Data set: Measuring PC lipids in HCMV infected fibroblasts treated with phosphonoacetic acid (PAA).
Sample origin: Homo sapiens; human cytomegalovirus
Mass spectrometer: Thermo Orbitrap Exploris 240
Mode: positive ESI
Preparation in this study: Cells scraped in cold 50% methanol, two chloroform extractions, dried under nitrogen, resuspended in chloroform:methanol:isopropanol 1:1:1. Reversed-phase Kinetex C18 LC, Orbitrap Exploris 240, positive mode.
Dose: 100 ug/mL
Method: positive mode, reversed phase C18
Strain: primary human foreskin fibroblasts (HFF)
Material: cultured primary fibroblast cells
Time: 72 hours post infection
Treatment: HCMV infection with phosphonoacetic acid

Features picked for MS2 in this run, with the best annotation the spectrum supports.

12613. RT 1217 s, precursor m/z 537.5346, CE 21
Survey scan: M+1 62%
strong (>30%): 282.2791 [C18H36NO+] 299.3056 [C18H39N2O+] 537.5346 [C34H69N2O2+ (precursor)]
medium (5-30%): 281.2948 [C18H37N2+]
weak (<5%): 63.0685 72.9930 190.9704 251.2021 519.5274
Which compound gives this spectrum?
C34H69N2O2+; most likely C34H68N2O2 as [M+H]+. No structure assigned.
Possible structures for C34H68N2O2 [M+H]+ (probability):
- N-[2-(hexadecanoylamino)ethyl]hexadecanamide, CCCCCCCCCCCCCCCC(=O)NCCNC(=O)CCCCCCCCCCCCCCC, p=0.38
- something else, p=0.62

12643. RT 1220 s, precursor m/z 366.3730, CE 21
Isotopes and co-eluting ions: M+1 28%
strong (>30%): 366.3728 [C24H48NO+ (precursor)]
medium (5-30%): 284.2946 [C18H38NO+ (C6H10 lost)]
weak (<5%): 83.0919 88.0576 213.1120
Best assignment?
Ion formula C24H48NO+; adduct and structure open.
Possible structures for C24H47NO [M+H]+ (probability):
- N-cyclohexyloctadecanamide, CCCCCCCCCCCCCCCCCC(=O)NC1CCCCC1, p=0.14
- something else, p=0.86

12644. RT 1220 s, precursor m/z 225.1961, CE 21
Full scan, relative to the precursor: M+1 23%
strong (>30%): 225.1961 [C13H25N2O+ (precursor)]
medium (5-30%): 100.1120 [C6H14N+ (piece *NC1CCCCC1)] 102.1277 [C6H16N+]
weak (<5%): 88.1120 [C5H14N+] 143.1180 [C7H15N2O+ (piece *NC(=O)NC1CCCCC1)]
What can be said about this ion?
[M+H]+ of C13H24N2O: Dicyclohexylurea, O=C(NC1CCCCC1)NC1CCCCC1. Class: Organic carbonic acids and derivatives.
Possible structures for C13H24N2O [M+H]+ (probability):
- Dicyclohexylurea, O=C(NC1CCCCC1)NC1CCCCC1, p=0.92
- something else, p=0.08
